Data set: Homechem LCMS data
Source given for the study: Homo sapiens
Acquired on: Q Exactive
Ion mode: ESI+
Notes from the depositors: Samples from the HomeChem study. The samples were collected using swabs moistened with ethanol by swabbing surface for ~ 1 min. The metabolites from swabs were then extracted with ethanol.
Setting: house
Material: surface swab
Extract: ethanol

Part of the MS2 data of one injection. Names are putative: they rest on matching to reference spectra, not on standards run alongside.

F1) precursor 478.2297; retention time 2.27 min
85.0287	350	C4H5O2+
87.0443	413	C4H7O2+
97.0287	542	C5H5O2+
107.0494	999	C7H7O+
115.0393	631	C5H7O3+
133.0499	461	C5H9O4+
149.0601	440	C9H9O2+
149.0964	363	C10H13O+
173.0965	153	C12H13O+
203.0707	154	C12H11O3+
ID: C21H32O11, [M+NH4]+, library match (level 2). SMILES CC(CCc1ccc(O)cc1)OC1OC(COC2OCC(O)(CO)C2O)C(O)C(O)C1O Regioisomers cannot be ruled out by MS2. Belongs to Lipids and lipid-like molecules > Fatty Acyls.

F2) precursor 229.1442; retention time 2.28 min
93.0701	175	C7H9+
95.0494	655	C6H7O+
99.0444	999	C5H7O2+
109.0648	289	C7H9O+
121.0651	175	C8H9O+
139.0758	274	C8H11O2+
153.0914	232	C9H13O2+
167.0710	154	C9H11O3+
169.1226	239	C10H17O2+
183.0547	150
ID: Ion formula C12H21O4+; adduct and structure open. Possibly formed in the source.

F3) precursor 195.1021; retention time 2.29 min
105.0702	110	C8H9+
107.0494	999	C7H7O+
125.0600	102	C7H9O2+
135.0807	512
149.0964	131	C10H13O+
163.0757	562	C10H11O2+
167.0707	559	C9H11O3+
177.0914	101	C11H13O2+
180.0786	111	C10H12O3+•
195.1023	973	precursor
ID: Ion formula C11H15O3+; adduct and structure open.

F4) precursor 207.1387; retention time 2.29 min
85.0287	597	C4H5O2+
107.0858	143	C8H11+
109.1015	144	C8H13+
119.0858	137	C9H11+
123.1171	600	C9H15+
147.0807	142	C10H11O+
147.1171	157	C11H15+
149.0965	544	C10H13O+
189.1277	210	C13H17O+
207.1384	999	precursor
ID: Ion formula C13H19O2+; adduct and structure open.

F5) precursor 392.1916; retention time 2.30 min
83.0496	50	C5H7O+
107.0496	85	C7H7O+
149.0237	153	C8H5O3+
150.0267	88
163.0758	149	C10H11O2+
167.0706	150	C9H11O3+
168.0421	47
184.0739	74
195.1021	999	C11H15O3+
374.1902	59
ID: Likely formula C17H26O9 ([M+NH4]+, ion C17H30NO9+).

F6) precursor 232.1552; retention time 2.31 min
100.1123	168	C6H14N+
104.0708	277	C4H10NO2+
117.0701	133	C9H9+
137.0600	87	C8H9O2+
145.0651	80
177.0913	61
204.1599	999	C10H22NO3+
214.1440	51	C11H20NO3+
217.1102	99
232.1543	86	precursor
ID: Ion formula probably C11H22NO4+.

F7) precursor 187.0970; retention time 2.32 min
79.0545	82	C6H7+
81.0702	88	C6H9+
95.0857	90	C7H11+
97.0650	154	C6H9O+
123.0807	218
125.0600	166	C7H9O2+
141.0913	119	C8H13O2+
143.0706	252	C7H11O3+
169.0866	213	C9H13O3+
187.0970	999	precursor
ID: Ion formula C9H15O4+; adduct and structure open.

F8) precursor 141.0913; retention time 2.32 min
79.0546	244	C6H7+
81.0702	698	C6H9+
85.0287	39
95.0494	126	C6H7O+
95.0858	999	C7H11+
97.0651	130	C6H9O+
99.0806	41
105.0702	150	C8H9+
123.0807	509
141.0912	205	precursor
ID: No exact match. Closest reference: Terrein, CC=CC1=CC(=O)C(O)C1O ([M+H]+ 155.0703), shifted by -13.9793 (+H2 -O). 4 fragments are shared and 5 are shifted. Likely C8H12O2, observed as [M+H]+. Suggests a carbonyl reduced to CH2.

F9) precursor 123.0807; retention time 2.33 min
79.0546	471	C6H7+
81.0339	18
81.0702	222	C6H9+
93.0702	74	C7H9+
95.0494	126	C6H7O+
95.0858	556	C7H11+
105.0701	157	C8H9+
123.0807	999
ID: Ion formula C8H11O+; adduct and structure open.

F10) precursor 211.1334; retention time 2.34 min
93.0701	119	C7H9+
95.0494	231	C6H7O+
99.0443	999	C5H7O2+
109.0651	246	C7H9O+
133.1016	125
135.0807	167
137.0600	118	C8H9O2+
151.1121	165	C10H15O+
169.1228	226	C10H17O2+
193.1218	134	C12H17O2+
ID: Ion formula C12H19O3+; adduct and structure open.

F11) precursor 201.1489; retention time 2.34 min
81.0703	339	C6H9+
85.0286	164	C4H5O2+
97.0650	322	C6H9O+
99.0807	346	C6H11O+
109.0651	173	C7H9O+
127.0757	999	C7H11O2+
159.1171	206
173.0965	163
183.1016	156
183.1172	149
ID: Likely formula C11H20O3 ([M+H]+, ion C11H21O3+).

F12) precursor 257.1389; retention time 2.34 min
99.0445	59	C5H7O2+
101.0598	62	C5H9O2+
105.0702	227	C8H9+
133.0651	509	C9H9O+
137.0600	999	C8H9O2+
163.0755	67	C10H11O2+
165.0914	305	C10H13O2+
193.0866	114	C11H13O3+
229.0976	125
257.1350	103
ID: Likely formula C13H20O5 ([M+H]+, ion C13H21O5+).
Candidates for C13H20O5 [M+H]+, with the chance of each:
- 2-[4-(3-Hydroxypropyl)-2-methoxyphenoxy]-1,3-propanediol, COc1cc(CCCO)ccc1OC(CO)CO: 0.17
- not listed: 0.83

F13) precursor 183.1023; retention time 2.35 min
95.0493	357	C6H7O+
95.0857	249	C7H11+
99.0443	999	C5H7O2+
105.0701	278	C8H9+
123.0806	483
133.0651	274	C9H9O+
137.0600	985	C8H9O2+
137.0963	286	C9H13O+
165.0914	439	C10H13O2+
183.1020	708	precursor
ID: Ion formula C10H15O3+; adduct and structure open.

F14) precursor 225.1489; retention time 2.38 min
95.0494	219	C6H7O+
95.0858	999	C7H11+
99.0443	365	C5H7O2+
107.0857	285	C8H11+
119.0858	290	C9H11+
121.1014	228
123.0807	642
149.0964	478	C10H13O+
207.1377	351	C13H19O2+
207.1515	211
ID: Likely formula C13H20O3 ([M+H]+, ion C13H21O3+).

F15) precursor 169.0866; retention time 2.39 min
81.0702	290	C6H9+
95.0857	666	C7H11+
97.0650	252	C6H9O+
99.0443	234	C5H7O2+
109.0650	319	C7H9O+
123.0807	999
125.0599	433	C7H9O2+
141.0548	221	C7H9O3+
151.0757	389	C9H11O2+
169.0865	592	precursor
ID: Ion formula C9H13O3+; adduct and structure open.

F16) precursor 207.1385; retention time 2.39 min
95.0857	301	C7H11+
107.0857	95	C8H11+
119.0857	109	C9H11+
123.0806	217
147.1171	103	C11H15+
149.0964	501	C10H13O+
161.1328	88	C12H17+
165.1277	94	C11H17O+
189.1277	145	C13H17O+
207.1383	999	precursor
ID: Ion formula C13H19O2+; adduct and structure open.

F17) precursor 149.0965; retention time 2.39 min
79.0545	54	C6H7+
91.0545	171	C7H7+
93.0701	158	C7H9+
105.0338	132	C7H5O+
105.0701	101	C8H9+
107.0858	362	C8H11+
121.0650	124	C8H9O+
121.1014	139
131.0858	231	C10H11+
149.0965	999	precursor
ID: Ion formula C10H13O+; adduct and structure open.

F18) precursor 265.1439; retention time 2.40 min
119.0858	316	C9H11+
135.0807	382
147.0808	239	C10H11O+
159.1171	287	C12H15+
161.0965	281	C11H13O+
175.0758	342	C11H11O2+
187.1122	320	C13H15O+
205.1230	227	C13H17O2+
247.1329	333	C15H19O3+
265.1435	999	precursor
ID: Ion formula C15H21O4+; adduct and structure open.

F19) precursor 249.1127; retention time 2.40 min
129.0701	139	C10H9+
131.0859	234	C10H11+
159.0809	372	C11H11O+
161.0965	141	C11H13O+
187.0758	264	C12H11O2+
189.0914	180	C12H13O2+
189.1276	109
204.0787	166	C12H12O3+•
231.1024	114	C14H15O3+
249.1126	999	precursor
ID: Ion formula C14H17O4+; adduct and structure open.

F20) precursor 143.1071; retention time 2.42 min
81.0703	111	C6H9+
83.0495	186	C5H7O+
83.0859	178	C6H11+
85.0651	731	C5H9O+
97.1014	361	C7H13+
99.0442	109	C5H7O2+
107.0858	999	C8H11+
120.0238	118
125.0964	618
143.1070	840	precursor
ID: Ion formula C8H15O2+; adduct and structure open.

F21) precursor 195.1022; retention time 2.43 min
95.0494	164	C6H7O+
107.0494	661	C7H7O+
107.0858	208	C8H11+
135.0807	629
137.0964	552	C9H13O+
149.0966	215	C10H13O+
163.0758	412	C10H11O2+
167.0706	308	C9H11O3+
177.0914	230	C11H13O2+
195.1022	999	precursor
ID: Ion formula C11H15O3+; adduct and structure open.

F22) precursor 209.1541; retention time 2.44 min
107.0858	241	C8H11+
109.0651	240	C7H9O+
121.0651	282	C8H9O+
123.0807	309
133.1015	375
149.0601	428
149.0965	296	C10H13O+
151.1122	999	C10H15O+
177.0551	951
209.1535	311	precursor
ID: Ion formula C13H21O2+; adduct and structure open.

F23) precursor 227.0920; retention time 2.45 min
93.0702	36
103.0545	34
121.0651	95	C8H9O+
131.0495	51	C9H7O+
137.0600	68	C8H9O2+
149.0601	149	C9H9O2+
159.0445	52	C10H7O2+
167.0707	999	C9H11O3+
177.0551	273	C10H9O3+
209.0815	70	C11H13O4+
ID: Likely formula C11H14O5 ([M+H]+, ion C11H15O5+).

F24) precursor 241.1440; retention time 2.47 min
97.0650	585	C6H9O+
99.0443	999	C5H7O2+
111.0807	259	C7H11O+
127.0757	223	C7H11O2+
163.1122	197	C11H15O+
177.1274	175	C12H17O+
181.1227	465	C11H17O2+
205.1226	357	C13H17O2+
223.1332	844	C13H19O3+
241.1427	375	precursor
ID: Ion formula C13H21O4+; adduct and structure open.

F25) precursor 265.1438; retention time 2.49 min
105.0701	191	C8H9+
111.0443	431	C6H7O2+
145.1015	181	C11H13+
147.0807	336	C10H11O+
159.0808	237	C11H11O+
159.1172	229	C12H15+
175.0757	465	C11H11O2+
187.1121	203	C13H15O+
193.0863	572	C11H13O3+
265.1439	999	precursor
ID: Ion formula C15H21O4+; adduct and structure open.

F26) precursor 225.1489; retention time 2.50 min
95.0494	561	C6H7O+
99.0443	465	C5H7O2+
109.0651	360	C7H9O+
111.0807	344	C7H11O+
119.0858	341	C9H11+
123.0806	532
139.0756	999	C8H11O2+
149.0964	420	C10H13O+
207.1379	508	C13H19O2+
225.1468	351	precursor
ID: Likely formula C13H20O3 ([M+H]+, ion C13H21O3+).

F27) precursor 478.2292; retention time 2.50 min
85.0287	284	C4H5O2+
97.0286	186	C5H5O2+
107.0493	999	C7H7O+
115.0394	107	C5H7O3+
127.0393	93	C6H7O3+
133.0497	78	C5H9O4+
145.0502	103	C6H9O4+
149.0966	367	C10H13O+
173.0602	112	C11H9O2+
236.9899	184
ID: CC(CCc1ccc(O)cc1)OC1OC(COC2OCC(O)(CO)C2O)C(O)C(O)C1O or a close isomer (C21H32O11, [M+NH4]+).
Candidates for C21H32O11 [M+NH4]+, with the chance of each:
- CC(CCc1ccc(O)cc1)OC1OC(COC2OC(CO)C(O)C2O)C(O)C(O)C1O: 0.20
- CC(CCc1ccc(O)cc1)OC1OC(COC2OCC(O)(CO)C2O)C(O)C(O)C1O: 0.08
- CC(CCc1ccc(O)cc1)OC1OC(COC2OCC(O)C(O)C2O)C(O)C(O)C1O: 0.07
- not listed: 0.65

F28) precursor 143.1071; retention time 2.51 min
83.0494	238	C5H7O+
83.0858	287	C6H11+
85.0651	848	C5H9O+
97.1014	507	C7H13+
98.1047	174
107.0857	999	C8H11+
125.0964	778
126.0997	146
128.0623	185
143.1071	343	precursor
ID: Likely formula C8H14O2 ([M+H]+, ion C8H15O2+).

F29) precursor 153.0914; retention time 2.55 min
81.0703	249	C6H9+
93.0701	272	C7H9+
95.0494	449	C6H7O+
107.0858	286	C8H11+
109.0651	807	C7H9O+
111.0443	469	C6H7O2+
111.0807	774	C7H11O+
125.0600	304	C7H9O2+
135.0807	214
153.0914	999	precursor
ID: Ion formula C9H13O2+; adduct and structure open.

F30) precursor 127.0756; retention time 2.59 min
79.0546	38
81.0702	139	C6H9+
83.0494	999	C5H7O+
99.0807	50	C6H11O+
109.0650	71	C7H9O+
109.1014	122
127.0756	125	precursor
ID: Ion formula C7H11O2+; adduct and structure open.
